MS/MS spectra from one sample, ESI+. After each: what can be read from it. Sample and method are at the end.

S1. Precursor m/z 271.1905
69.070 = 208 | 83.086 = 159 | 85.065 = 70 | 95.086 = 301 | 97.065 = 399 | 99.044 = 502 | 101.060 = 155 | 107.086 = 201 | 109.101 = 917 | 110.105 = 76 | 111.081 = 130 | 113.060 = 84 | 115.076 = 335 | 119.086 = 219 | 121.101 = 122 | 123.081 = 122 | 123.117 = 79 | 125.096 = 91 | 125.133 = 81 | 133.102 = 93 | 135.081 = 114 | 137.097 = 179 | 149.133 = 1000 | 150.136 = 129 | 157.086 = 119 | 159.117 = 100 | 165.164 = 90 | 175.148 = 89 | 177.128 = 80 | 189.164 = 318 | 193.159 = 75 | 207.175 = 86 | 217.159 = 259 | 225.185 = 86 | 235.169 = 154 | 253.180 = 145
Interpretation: The ion is C15H27O4+. Estimated probability 1.00. tR 4.0 min.
Fragment ions: 253.180 C15H25O3+ (loss of H2O) | 235.169 C15H23O2+ (loss of 2 H2O) | 225.185 C14H25O2+ (loss of CH2O2) | 217.159 C15H21O+ (loss of 3 H2O) | 207.175 C14H23O+ (loss of CH2O2 + H2O) | 193.159 C13H21O+ (loss of C2H6O3) | 189.164 C14H21+ (loss of CH6O4) | 177.128 C12H17O+ (loss of C3H10O3) | 175.148 C13H19+ (loss of C2H8O4) | 165.164 C12H21+ | 159.117 C12H15+ | 157.086 C8H13O3+ | 149.133 C11H17+ | 135.081 C9H11O+ | 133.102 C10H13+ | 125.133 C9H17+ | 125.096 C8H13O+ | 123.117 C9H15+ | 119.086 C9H11+ | 115.076 C6H11O2+ | 113.060 C6H9O2+ | 111.081 C7H11O+ | 109.101 C8H13+ | 107.086 C8H11+ | 101.060 C5H9O2+ | 99.044 C5H7O2+ | 97.065 C6H9O+ | 95.086 C7H11+ | 85.065 C5H9O+ | 83.086 C6H11+ | 69.070 C5H9+

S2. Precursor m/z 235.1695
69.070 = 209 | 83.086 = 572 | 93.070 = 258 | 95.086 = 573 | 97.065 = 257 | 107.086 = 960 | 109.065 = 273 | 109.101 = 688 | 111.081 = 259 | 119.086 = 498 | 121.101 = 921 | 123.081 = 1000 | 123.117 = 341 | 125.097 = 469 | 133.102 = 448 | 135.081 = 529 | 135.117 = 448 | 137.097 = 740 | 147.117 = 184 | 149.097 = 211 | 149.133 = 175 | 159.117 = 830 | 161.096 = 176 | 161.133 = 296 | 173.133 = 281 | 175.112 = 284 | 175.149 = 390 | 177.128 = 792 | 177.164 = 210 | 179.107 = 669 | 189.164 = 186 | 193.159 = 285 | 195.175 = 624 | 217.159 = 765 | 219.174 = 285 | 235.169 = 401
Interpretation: The ion is C15H23O2+. Estimated probability 1.00. Possibly an in-source product of S1. tR 4.0 min.
Fragment ions: 235.169 C15H23O2+ precursor | 217.159 C15H21O+ (loss of H2O) | 193.159 C13H21O+ (loss of C2H2O) | 189.164 C14H21+ (loss of CH2O2) | 179.107 C11H15O2+ (loss of C4H8) | 177.164 C13H21+ (loss of C2H2O2) | 177.128 C12H17O+ (loss of C3H6O) | 175.149 C13H19+ (loss of C2H4O2) | 175.112 C12H15O+ (loss of C3H8O) | 173.133 C13H17+ (loss of C2H6O2) | 161.133 C12H17+ (loss of C3H6O2) | 161.096 C11H13O+ (loss of C4H10O) | 159.117 C12H15+ (loss of C3H8O2) | 149.133 C11H17+ (loss of C4H6O2) | 149.097 C10H13O+ (loss of C5H10O) | 147.117 C11H15+ (loss of C4H8O2) | 135.117 C10H15+ | 135.081 C9H11O+ | 133.102 C10H13+ | 125.097 C8H13O+ | 123.117 C9H15+ | 119.086 C9H11+ | 111.081 C7H11O+ | 109.101 C8H13+ | 109.065 C7H9O+ | 107.086 C8H11+ | 97.065 C6H9O+ | 95.086 C7H11+ | 93.070 C7H9+ | 83.086 C6H11+ | 69.070 C5H9+

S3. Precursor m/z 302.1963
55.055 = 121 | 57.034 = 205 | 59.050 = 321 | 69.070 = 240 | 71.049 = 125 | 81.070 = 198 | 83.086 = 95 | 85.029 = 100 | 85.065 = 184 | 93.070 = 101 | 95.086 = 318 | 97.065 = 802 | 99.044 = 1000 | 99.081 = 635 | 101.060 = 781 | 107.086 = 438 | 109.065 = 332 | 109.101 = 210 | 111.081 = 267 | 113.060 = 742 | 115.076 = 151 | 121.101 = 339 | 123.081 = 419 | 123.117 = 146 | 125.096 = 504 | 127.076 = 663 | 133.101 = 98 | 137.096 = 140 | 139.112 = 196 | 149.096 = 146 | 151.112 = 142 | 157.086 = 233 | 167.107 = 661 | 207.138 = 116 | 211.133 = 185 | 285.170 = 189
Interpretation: The ion is C15H28NO5+. Estimated probability 0.98. tR 4.0 min.
Fragment ions: 285.170 C15H25O5+ (loss of NH3) | 211.133 C12H19O3+ (loss of C3H9NO2) | 207.138 C13H19O2+ (loss of C2H9NO3) | 167.107 C10H15O2+ | 157.086 C8H13O3+ | 151.112 C10H15O+ | 149.096 C10H13O+ | 139.112 C9H15O+ | 133.101 C10H13+ | 127.076 C7H11O2+ | 125.096 C8H13O+ | 123.117 C9H15+ | 115.076 C6H11O2+ | 113.060 C6H9O2+ | 111.081 C7H11O+ | 109.101 C8H13+ | 109.065 C7H9O+ | 107.086 C8H11+ | 101.060 C5H9O2+ | 99.081 C6H11O+ | 99.044 C5H7O2+ | 97.065 C6H9O+ | 95.086 C7H11+ | 93.070 C7H9+ | 85.065 C5H9O+ | 85.029 C4H5O2+ | 83.086 C6H11+ | 81.070 C6H9+ | 71.049 C4H7O+ | 69.070 C5H9+ | 59.050 C3H7O+ | 57.034 C3H5O+ | 55.055 C4H7+

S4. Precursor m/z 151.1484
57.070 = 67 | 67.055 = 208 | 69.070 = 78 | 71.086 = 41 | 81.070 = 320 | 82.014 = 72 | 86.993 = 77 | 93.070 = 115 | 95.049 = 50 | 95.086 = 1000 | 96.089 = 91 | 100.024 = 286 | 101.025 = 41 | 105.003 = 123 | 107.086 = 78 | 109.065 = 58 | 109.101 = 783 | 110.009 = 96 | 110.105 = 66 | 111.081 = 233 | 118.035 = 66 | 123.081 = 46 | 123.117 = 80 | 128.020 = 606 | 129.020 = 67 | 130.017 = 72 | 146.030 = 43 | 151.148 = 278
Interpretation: The ion is C11H19+. Estimated probability 1.00. tR 4.0 min.
Fragment ions: 151.148 C11H19+ precursor | 123.117 C9H15+ (loss of C2H4) | 109.101 C8H13+ (loss of C3H6) | 107.086 C8H11+ (loss of C3H8) | 95.086 C7H11+ (loss of C4H8) | 93.070 C7H9+ (loss of C4H10) | 81.070 C6H9+ (loss of C5H10) | 71.086 C5H11+ (loss of C6H8) | 69.070 C5H9+ (loss of C6H10) | 67.055 C5H7+ (loss of C6H12) | 57.070 C4H9+ (loss of C7H10)

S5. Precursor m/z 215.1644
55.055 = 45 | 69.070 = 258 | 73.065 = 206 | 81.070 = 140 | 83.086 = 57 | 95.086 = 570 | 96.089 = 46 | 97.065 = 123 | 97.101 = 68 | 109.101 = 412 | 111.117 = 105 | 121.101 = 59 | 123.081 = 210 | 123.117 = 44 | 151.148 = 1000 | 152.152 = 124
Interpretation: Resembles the [M+H-H2O]+ spectrum of Dodecanedioic acid (O=C(O)CCCCCCCCCCC(=O)O, m/z 213.1485); the precursor differs by +H2. Ion formula C12H23O3+. The link is tentative. tR 4.0 min.
Fragment ions: 151.148 C11H19+ (loss of CH2O2 + H2O) | 123.117 C9H15+ (loss of C3H8O3) | 111.117 C8H15+ | 109.101 C8H13+ | 97.101 C7H13+ | 97.065 C6H9O+ | 95.086 C7H11+ | 83.086 C6H11+ | 81.070 C6H9+ | 73.065 C4H9O+ | 69.070 C5H9+ | 55.055 C4H7+

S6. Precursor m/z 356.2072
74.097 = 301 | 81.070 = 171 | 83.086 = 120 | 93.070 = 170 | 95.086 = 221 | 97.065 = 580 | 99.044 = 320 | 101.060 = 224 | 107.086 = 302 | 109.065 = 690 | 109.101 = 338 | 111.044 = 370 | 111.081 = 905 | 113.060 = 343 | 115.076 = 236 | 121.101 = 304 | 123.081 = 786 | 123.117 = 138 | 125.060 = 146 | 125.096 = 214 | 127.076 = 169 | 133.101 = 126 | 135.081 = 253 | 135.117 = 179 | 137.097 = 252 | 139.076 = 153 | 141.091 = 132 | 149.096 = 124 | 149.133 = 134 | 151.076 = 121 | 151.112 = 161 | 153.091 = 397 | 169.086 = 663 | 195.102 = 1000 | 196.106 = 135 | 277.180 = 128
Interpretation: The ion is C18H30NO6+. Estimated probability 0.97. tR 4.0 min.
Fragment ions: 277.180 C17H25O3+ (loss of CH5NO3) | 195.102 C11H15O3+ | 169.086 C9H13O3+ | 153.091 C9H13O2+ | 151.112 C10H15O+ | 151.076 C9H11O2+ | 149.133 C11H17+ | 149.096 C10H13O+ | 141.091 C8H13O2+ | 139.076 C8H11O2+ | 135.117 C10H15+ | 135.081 C9H11O+ | 133.101 C10H13+ | 127.076 C7H11O2+ | 125.096 C8H13O+ | 125.060 C7H9O2+ | 123.117 C9H15+ | 115.076 C6H11O2+ | 113.060 C6H9O2+ | 111.081 C7H11O+ | 111.044 C6H7O2+ | 109.101 C8H13+ | 109.065 C7H9O+ | 107.086 C8H11+ | 101.060 C5H9O2+ | 99.044 C5H7O2+ | 97.065 C6H9O+ | 95.086 C7H11+ | 93.070 C7H9+ | 83.086 C6H11+ | 81.070 C6H9+

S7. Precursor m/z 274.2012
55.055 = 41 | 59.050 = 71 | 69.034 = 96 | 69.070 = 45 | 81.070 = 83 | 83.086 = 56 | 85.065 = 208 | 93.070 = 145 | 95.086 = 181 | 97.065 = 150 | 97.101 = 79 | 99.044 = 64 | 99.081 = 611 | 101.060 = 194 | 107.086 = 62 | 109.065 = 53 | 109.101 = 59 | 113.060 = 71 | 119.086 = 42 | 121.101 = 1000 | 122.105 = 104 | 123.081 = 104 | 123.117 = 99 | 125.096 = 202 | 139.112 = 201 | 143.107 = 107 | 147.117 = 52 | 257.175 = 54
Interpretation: The ion is C14H28NO4+. Estimated probability 0.98. tR 4.0 min.
Fragment ions: 257.175 C14H25O4+ (loss of NH3) | 147.117 C11H15+ | 143.107 C8H15O2+ | 139.112 C9H15O+ | 125.096 C8H13O+ | 123.117 C9H15+ | 119.086 C9H11+ | 113.060 C6H9O2+ | 109.101 C8H13+ | 109.065 C7H9O+ | 107.086 C8H11+ | 101.060 C5H9O2+ | 99.081 C6H11O+ | 99.044 C5H7O2+ | 97.101 C7H13+ | 97.065 C6H9O+ | 95.086 C7H11+ | 93.070 C7H9+ | 85.065 C5H9O+ | 83.086 C6H11+ | 81.070 C6H9+ | 69.070 C5H9+ | 69.034 C4H5O+ | 59.050 C3H7O+ | 55.055 C4H7+

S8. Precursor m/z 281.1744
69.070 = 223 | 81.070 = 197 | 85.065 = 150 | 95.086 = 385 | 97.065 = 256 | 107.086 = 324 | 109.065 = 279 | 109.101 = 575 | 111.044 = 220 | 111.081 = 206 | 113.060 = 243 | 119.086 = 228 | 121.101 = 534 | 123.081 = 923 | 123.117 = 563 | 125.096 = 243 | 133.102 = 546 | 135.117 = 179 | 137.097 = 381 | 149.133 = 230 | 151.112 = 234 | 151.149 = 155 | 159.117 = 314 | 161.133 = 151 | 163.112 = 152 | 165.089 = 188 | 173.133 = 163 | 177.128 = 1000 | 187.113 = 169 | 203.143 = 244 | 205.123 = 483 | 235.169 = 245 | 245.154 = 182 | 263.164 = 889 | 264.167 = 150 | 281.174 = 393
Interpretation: The ion is C16H25O4+. Estimated probability 1.00. tR 4.0 min.
Fragment ions: 281.174 C16H25O4+ precursor | 263.164 C16H23O3+ (loss of H2O) | 245.154 C16H21O2+ (loss of 2 H2O) | 235.169 C15H23O2+ (loss of CH2O2) | 205.123 C13H17O2+ (loss of C3H8O2) | 203.143 C14H19O+ (loss of C2H6O3) | 187.113 C13H15O+ (loss of C3H10O3) | 177.128 C12H17O+ | 173.133 C13H17+ | 163.112 C11H15O+ | 161.133 C12H17+ | 159.117 C12H15+ | 151.149 C11H19+ | 151.112 C10H15O+ | 149.133 C11H17+ | 135.117 C10H15+ | 133.102 C10H13+ | 125.096 C8H13O+ | 123.117 C9H15+ | 119.086 C9H11+ | 113.060 C6H9O2+ | 111.081 C7H11O+ | 111.044 C6H7O2+ | 109.101 C8H13+ | 109.065 C7H9O+ | 107.086 C8H11+ | 97.065 C6H9O+ | 95.086 C7H11+ | 85.065 C5H9O+ | 81.070 C6H9+ | 69.070 C5H9+

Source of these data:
Sample origin: Mus musculus
Acquired on: Q Exactive
Preparation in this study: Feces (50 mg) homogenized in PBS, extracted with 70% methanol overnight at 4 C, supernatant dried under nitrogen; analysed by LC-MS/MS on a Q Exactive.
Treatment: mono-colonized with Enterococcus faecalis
Material: feces
Dataset: Mono-Colonized GF Reporter Mice
